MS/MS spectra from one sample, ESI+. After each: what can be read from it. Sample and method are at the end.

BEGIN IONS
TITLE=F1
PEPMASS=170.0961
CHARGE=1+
170.0961 999 precursor
93.0576 102 C6H7N+•
92.0501 107 C6H6N+
60.0693 38
END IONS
The ion is C12H12N+. Elutes at 30.8 min.

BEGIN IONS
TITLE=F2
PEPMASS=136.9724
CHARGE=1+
128.9508 77
113.9642 25
108.9777 69 C2H5OS2+
108.9584 88
106.9624 45 C2H3OS2+
92.0120 28
90.9481 61
78.9677 999 CH3S2+
72.9375 32
55.9353 149
END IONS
The ion is C3H5O2S2+. May be an in-source fragment. Elutes at 30.4 min.

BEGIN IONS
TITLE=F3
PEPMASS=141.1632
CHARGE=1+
118.9672 338
117.9593 141
116.9721 110
85.1019 313 C6H13+
71.0863 577 C5H11+
65.0943 50
59.9311 124
57.0707 999 C4H9+
53.0030 79
END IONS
The ion is C10H21+. Elutes at 54.0 min.

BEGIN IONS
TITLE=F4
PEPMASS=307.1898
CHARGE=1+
278.1570 82
227.7524 67
220.1057 66
204.8483 59
149.0231 999 C8H5O3+
85.1017 130 C6H13+
80.9365 62
71.0864 109 C5H11+
57.0706 74 C4H9+
54.0025 44
END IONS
Ion C18H27O4+, likely [M+H]+ of C18H26O4; structure open. Elutes at 38.0 min.

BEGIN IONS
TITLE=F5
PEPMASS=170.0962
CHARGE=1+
170.0961 999 precursor
144.0950 9
117.9029 9
93.0577 111 C6H7N+•
92.0499 102 C6H6N+
END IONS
The ion is C12H12N+. Elutes at 28.9 min.

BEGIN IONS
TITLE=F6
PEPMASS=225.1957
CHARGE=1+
225.1955 999 precursor
166.8264 54
100.1124 248 C6H14N+ from *NC1CCCCC1
83.0862 108 C6H11+ from *C1CCCCC1
61.0404 94
50.0310 45
END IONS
C13H24N2O, seen as [M+H]+; assigned to Dicyclohexylurea, O=C(NC1CCCCC1)NC1CCCCC1. Elutes at 23.6 min.
Ranked candidates for C13H24N2O [M+H]+: Dicyclohexylurea, O=C(NC1CCCCC1)NC1CCCCC1, p=0.97; none of these, p=0.03

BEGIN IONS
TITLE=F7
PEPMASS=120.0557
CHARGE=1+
120.0556 999 precursor
93.0451 527 C5H5N2+
80.0376 26
79.0297 851 C4H3N2+
68.0502 51
66.0346 39 C4H4N+
52.0191 44 C3H2N+
END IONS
The ion is C6H6N3+. Elutes at 54.9 min.

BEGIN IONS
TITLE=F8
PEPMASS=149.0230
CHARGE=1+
149.0232 999 precursor
131.0489 36
125.9611 68
121.9662 35
121.0286 165 C7H5O2+
71.9682 25
65.0392 32 C5H5+
64.9500 20
END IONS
The ion is C8H5O3+. Elutes at 1.7 min.

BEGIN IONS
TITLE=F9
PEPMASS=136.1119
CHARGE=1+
136.1118 179 precursor
119.0857 320 C9H11+
91.0547 999 C7H7+
62.9591 27
55.9350 33
END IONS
The ion is C9H14N+. Likely class: Benzene and substituted derivatives. Elutes at 6.9 min.

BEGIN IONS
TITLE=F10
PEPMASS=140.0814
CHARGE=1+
140.0815 442 precursor
122.0712 199 C6H8N3+
116.9719 98
99.0556 545 C4H7N2O+
98.0717 446 C4H8N3+
74.0607 77 C3H8NO+
67.0299 125 C3H3N2+
58.0296 999 C2H4NO+
57.0457 101 C2H5N2+
56.0504 169 C3H6N+
END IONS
The ion is C6H10N3O+. Elutes at 54.9 min.

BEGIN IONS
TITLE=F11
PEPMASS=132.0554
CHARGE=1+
132.0554 338 precursor
105.0449 173 C6H5N2+
91.0295 999 C5H3N2+
82.0294 32
80.0501 66
78.0344 32
64.0189 29
END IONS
The ion is C7H6N3+. Elutes at 54.9 min.

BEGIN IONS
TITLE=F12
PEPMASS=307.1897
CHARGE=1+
236.8091 69
149.0230 999 C8H5O3+
95.9138 61
95.8707 68
91.0133 60
85.1014 70 C6H13+
84.9372 58
71.0861 116 C5H11+
57.0707 81 C4H9+
END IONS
Ion C18H27O4+, likely [M+H]+ of C18H26O4; structure open. Likely class: Benzene and substituted derivatives. Elutes at 39.8 min.

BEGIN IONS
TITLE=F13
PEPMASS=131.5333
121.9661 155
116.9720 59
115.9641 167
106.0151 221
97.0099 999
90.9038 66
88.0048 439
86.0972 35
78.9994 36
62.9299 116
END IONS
No confident match or formula. Elutes at 40.8 min.

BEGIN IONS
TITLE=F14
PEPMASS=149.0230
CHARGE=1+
149.0232 999 precursor
146.0374 39
121.9663 49
121.0283 170 C7H5O2+
93.0343 38 C6H5O+
END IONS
The ion is C8H5O3+. Elutes at 4.5 min.

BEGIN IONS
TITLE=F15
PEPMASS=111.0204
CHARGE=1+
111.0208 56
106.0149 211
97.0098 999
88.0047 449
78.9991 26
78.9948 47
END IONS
Unassigned. Elutes at 48.6 min.

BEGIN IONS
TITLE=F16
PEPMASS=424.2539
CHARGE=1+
295.1030 86 C12H23O4S2+
182.9777 981 C4H7O4S2+
164.9673 52 C4H5O3S2+
136.9723 999 C3H5O2S2+
108.9778 123 C2H5OS2+
106.9623 64 C2H3OS2+
78.9676 132 CH3S2+
71.0862 199 C5H11+
57.0708 163 C4H9+
END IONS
Ion C20H42NO4S2+, likely [M+NH4]+ of C20H38O4S2; structure open. Elutes at 47.2 min.
Ranked candidates for C20H38O4S2 [M+NH4]+: CCCCC(CC)COC(=O)CSSCC(=O)OCC(CC)CCCC, p=0.21; CC(C)CCCCCOC(=O)CSSCC(=O)OCCCCCC(C)C, p=0.07; octyl 2-[(2-octoxy-2-oxoethyl)disulfanyl]acetate, CCCCCCCCOC(=O)CSSCC(=O)OCCCCCCCC, p=0.04; CCCCCC(CC)OC(=O)CSSCC(=O)OC(CC)CCCCC, p=0.04; none of these, p=0.64

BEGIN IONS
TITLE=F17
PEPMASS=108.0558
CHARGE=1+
93.0452 134
81.0579 137
81.0454 23
80.0501 63
68.0502 108 C4H6N+
67.0424 313
67.0299 999 C3H3N2+
66.0346 40
END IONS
The ion is C5H6N3+. Elutes at 54.9 min.

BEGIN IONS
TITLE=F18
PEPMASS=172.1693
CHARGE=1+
172.1690 999 precursor
91.0440 56
79.9342 51
60.0452 282 C2H6NO+
END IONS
Ion C10H22NO+, likely [M+H]+ of C10H21NO; structure open. Likely class: Carboxylic acids and derivatives. Elutes at 28.4 min.
Ranked candidates for C10H21NO [M+H]+: WS-23, CNC(=O)C(C)(C(C)C)C(C)C, p=0.28; none of these, p=0.72

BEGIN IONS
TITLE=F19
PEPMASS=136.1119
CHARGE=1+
136.1119 999 precursor
119.9806 53
91.0546 135 C7H7+
80.0525 71
END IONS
The ion is C9H14N+. Elutes at 17.9 min.

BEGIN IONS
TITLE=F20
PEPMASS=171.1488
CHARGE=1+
171.1489 999 precursor
89.0714 441 C3H9N2O+
83.0862 159 C6H11+
72.0451 319 C3H6NO+
69.0705 189 C5H9+
57.0349 62
END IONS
Ion C9H19N2O+, likely [M+H]+ of C9H18N2O; structure open. Elutes at 38.5 min.
Ranked candidates for C9H18N2O [M+H]+: 3-Cyclohexyl-1,1-dimethylurea, CN(C)C(=O)NC1CCCCC1, p=0.14; none of these, p=0.86

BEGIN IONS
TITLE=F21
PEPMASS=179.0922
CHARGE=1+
179.0923 205 precursor
161.0818 27
137.0819 999 C6H9N4+
120.0556 46 C6H6N3+
110.0715 34
96.0560 21
95.0608 263 C5H7N2+
68.0502 60 C4H6N+
END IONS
Ion C8H11N4O+, likely [M+H]+ of C8H10N4O; structure open. Elutes at 54.9 min.

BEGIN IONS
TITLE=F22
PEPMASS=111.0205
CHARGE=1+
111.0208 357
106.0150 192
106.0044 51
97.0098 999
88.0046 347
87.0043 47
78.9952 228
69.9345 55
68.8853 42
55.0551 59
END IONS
No annotation. Elutes at 27.2 min.

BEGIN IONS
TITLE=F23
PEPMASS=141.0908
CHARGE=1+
141.0908 352 precursor
123.0806 274 C8H11O+
118.9676 285
116.9724 138
113.0962 214 C7H13O+
95.0859 999 C7H11+
95.0494 132 C6H7O+
81.0705 217 C6H9+
71.0499 132 C4H7O+
67.0550 194 C5H7+
END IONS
The ion is C8H13O2+. Elutes at 1.6 min.
Ranked candidates: 5-Oxooctanoic acid, CCCC(=O)CCCC(=O)O as [M+H-H2O]+, p=0.09; 4-methyl-5-propyl-3H-furan-2-one, CCCC1=C(C)CC(=O)O1 as [M+H]+, p=0.04; 2,2,4,4-Tetramethylcyclobutanedione, CC1(C)C(=O)C(C)(C)C1=O as [M+H]+, p=0.04; none of these, p=0.83

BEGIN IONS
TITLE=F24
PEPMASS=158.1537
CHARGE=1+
158.1536 999 precursor
125.0025 206
102.0917 305 C5H12NO+
57.0708 85 C4H9+
53.9543 54
END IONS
Ion C9H20NO+, likely [M+H]+ of C9H19NO; structure open. Elutes at 36.0 min.
Ranked candidates for C9H19NO [M+H]+: N,N-dibutylformamide, CCCCN(C=O)CCCC, p=0.30; none of these, p=0.70

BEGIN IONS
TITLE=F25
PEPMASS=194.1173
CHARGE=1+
194.1171 999 precursor
188.9238 401
170.1869 72
167.9684 177
149.0596 143 C9H9O2+
135.0436 426 C8H7O2+
78.0318 61
58.0661 106 C3H8N+
54.0107 53
END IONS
The ion is C11H16NO2+. Elutes at 11.1 min.
Ranked candidates for C11H15NO2 [M+H]+: 3,4-Methylenedioxy-N-methylamphetamine (MDMA), CNC(C)Cc1ccc2c(c1)OCO2, p=0.41; 1,3-Benzodioxolylbutanamine, CCC(N)Cc1ccc2c(c1)OCO2, p=0.07; Lobivine, CN(C)CCc1ccc2c(c1)OCO2, p=0.06; 3,4-Methylenedioxyphentermine, CC(C)(N)Cc1ccc2c(c1)OCO2, p=0.04; none of these, p=0.42

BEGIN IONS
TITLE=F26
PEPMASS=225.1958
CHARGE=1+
225.1956 999 precursor
143.1180 76 C7H15N2O+ from *NC(=O)NC1CCCCC1
140.9124 45
132.8757 52
100.1124 358 C6H14N+ from *NC1CCCCC1
83.0861 79 C6H11+ from *C1CCCCC1
82.1085 35
61.0404 95
END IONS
C13H24N2O, seen as [M+H]+; assigned to Dicyclohexylurea, O=C(NC1CCCCC1)NC1CCCCC1. Likely class: Organic carbonic acids and derivatives. Elutes at 23.2 min.
Ranked candidates for C13H24N2O [M+H]+: Dicyclohexylurea, O=C(NC1CCCCC1)NC1CCCCC1, p=0.96; none of these, p=0.04

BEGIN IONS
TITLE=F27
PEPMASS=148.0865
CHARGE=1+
148.0868 999 precursor
130.0283 67
125.0708 110
107.0606 877 C6H7N2+
106.0478 67
105.0451 24
80.0502 34
67.0299 260 C3H3N2+
66.0346 423 C4H4N+
66.0220 172 C3H2N2+•
END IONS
The ion is C8H10N3+. Elutes at 54.9 min.

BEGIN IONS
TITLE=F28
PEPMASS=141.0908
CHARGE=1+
141.0904 207 precursor
123.0802 103 C8H11O+
118.9669 205
117.9663 97
113.0962 233 C7H13O+
95.0859 999 C7H11+
95.0495 118 C6H7O+
81.0704 232 C6H9+
71.0499 158 C4H7O+
67.0549 154 C5H7+
END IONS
The ion is C8H13O2+. Elutes at 2.8 min.
Ranked candidates: 5-Oxooctanoic acid, CCCC(=O)CCCC(=O)O as [M+H-H2O]+, p=0.09; 4-methyl-5-propyl-3H-furan-2-one, CCCC1=C(C)CC(=O)O1 as [M+H]+, p=0.04; 2,2,4,4-Tetramethylcyclobutanedione, CC1(C)C(=O)C(C)(C)C1=O as [M+H]+, p=0.04; none of these, p=0.83

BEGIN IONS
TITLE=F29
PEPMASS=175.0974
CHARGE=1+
175.0975 999 precursor
135.0789 123 C7H9N3+•
134.0716 293 C7H8N3+
107.0610 50 C6H7N2+
93.0452 475 C5H5N2+
92.0375 80 C5H4N2+•
83.0610 543 C4H7N2+
82.0532 118
66.0346 66 C4H4N+
62.9794 44
END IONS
The ion is C9H11N4+. Elutes at 54.9 min.

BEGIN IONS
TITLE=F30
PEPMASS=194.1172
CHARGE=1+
194.1171 999 precursor
188.9236 253
167.9678 153
160.9557 54
149.0601 149 C9H9O2+
135.0439 410 C8H7O2+
135.0286 57
133.9256 71
133.8913 54
58.0660 87 C3H8N+
END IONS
The ion is C11H16NO2+. Elutes at 13.3 min.
Ranked candidates for C11H15NO2 [M+H]+: 3,4-Methylenedioxy-N-methylamphetamine (MDMA), CNC(C)Cc1ccc2c(c1)OCO2, p=0.42; 1,3-Benzodioxolylbutanamine, CCC(N)Cc1ccc2c(c1)OCO2, p=0.07; Lobivine, CN(C)CCc1ccc2c(c1)OCO2, p=0.06; 3,4-Methylenedioxyphentermine, CC(C)(N)Cc1ccc2c(c1)OCO2, p=0.04; none of these, p=0.41

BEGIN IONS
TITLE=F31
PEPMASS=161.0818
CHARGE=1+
161.0818 999 precursor
134.0711 127 C7H8N3+
121.0635 177 C6H7N3+•
120.0556 571 C6H6N3+
119.0604 132 C7H7N2+
96.0447 131
95.0607 119 C5H7N2+
93.0451 340 C5H5N2+
79.0296 109 C4H3N2+
68.0502 186 C4H6N+
END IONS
The ion is C8H9N4+. Elutes at 1.5 min.

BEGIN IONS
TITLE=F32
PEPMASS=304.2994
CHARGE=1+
304.2988 999 precursor
291.2157 53
212.2371 185 C14H30N+
184.9700 49
120.1082 43
91.0547 702 C7H7+
58.0659 187 C3H8N+
END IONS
Benzododecinium, CCCCCCCCCCCC[N+](C)(C)Cc1ccccc1 or a close isomer (C21H38N, [M]+). Elutes at 32.4 min.
Ranked candidates for C21H38N [M]+: Benzododecinium, CCCCCCCCCCCC[N+](C)(C)Cc1ccccc1, p=0.96; none of these, p=0.04

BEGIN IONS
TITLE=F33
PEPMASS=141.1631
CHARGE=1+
127.9522 42
118.9674 329
117.9592 104
85.1061 38
85.1018 266 C6H13+
71.0862 572 C5H11+
59.9311 43
57.0708 999 C4H9+
53.0032 52
END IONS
The ion is C10H21+. Elutes at 54.4 min.

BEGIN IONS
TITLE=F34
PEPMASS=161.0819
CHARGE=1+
161.0820 999 precursor
134.0712 132 C7H8N3+
121.0635 200 C6H7N3+•
120.0556 825 C6H6N3+
119.0604 124 C7H7N2+
96.0448 119
95.0608 100 C5H7N2+
93.0451 448 C5H5N2+
79.0297 382 C4H3N2+
68.0502 332 C4H6N+
END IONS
The ion is C8H9N4+. Elutes at 54.8 min.

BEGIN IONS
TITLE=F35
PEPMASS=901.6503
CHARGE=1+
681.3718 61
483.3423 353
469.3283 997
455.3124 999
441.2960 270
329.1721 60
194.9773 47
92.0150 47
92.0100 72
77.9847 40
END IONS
Unassigned. Elutes at 51.1 min.

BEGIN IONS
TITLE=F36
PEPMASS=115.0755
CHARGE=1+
115.0756 327 precursor
97.0652 454 C6H9O+
91.9486 115
90.9482 130
87.0558 120
87.0446 99 C4H7O2+
73.9383 104
73.0655 224 C4H9O+
69.0706 999 C5H9+
55.9353 433
END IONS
Ion C6H11O2+, likely [M+H]+ of C6H10O2; structure open. Likely class: Lactones. Elutes at 1.6 min.
Ranked candidates for C6H10O2 [M+H]+: Caprolactone, O=C1CCCCCO1, p=0.26; none of these, p=0.74

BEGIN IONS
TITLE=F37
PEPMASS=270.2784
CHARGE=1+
270.2786 999 precursor
190.7808 38
158.1538 337 C9H20NO+
151.0956 38
87.0724 40
80.0604 27
71.0863 301 C5H11+
67.0058 29
57.0707 250 C4H9+
END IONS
Ion C17H36NO+, likely [M+H]+ of C17H35NO; structure open. Elutes at 42.3 min.
Ranked candidates for C17H35NO [M+H]+: N,N-bis(2-ethylhexyl)formamide, CCCCC(CC)CN(C=O)CC(CC)CCCC, p=0.24; N,N-dioctylformamide, CCCCCCCCN(C=O)CCCCCCCC, p=0.06; N-octylnonanamide, CCCCCCCCNC(=O)CCCCCCCC, p=0.04; none of these, p=0.66

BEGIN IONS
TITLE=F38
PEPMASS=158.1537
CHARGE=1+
158.1535 999 precursor
102.0916 321 C5H12NO+
57.0706 78 C4H9+
END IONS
Ion C9H20NO+, likely [M+H]+ of C9H19NO; structure open. Elutes at 36.5 min.

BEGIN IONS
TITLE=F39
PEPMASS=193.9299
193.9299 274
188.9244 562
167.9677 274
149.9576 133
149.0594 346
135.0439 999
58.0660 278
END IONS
No annotation. Elutes at 15.9 min.

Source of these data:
Instrument: Q Exactive
Sample metadata: method: iterative inclusion list acquisition; run type: pooled QC
Dataset: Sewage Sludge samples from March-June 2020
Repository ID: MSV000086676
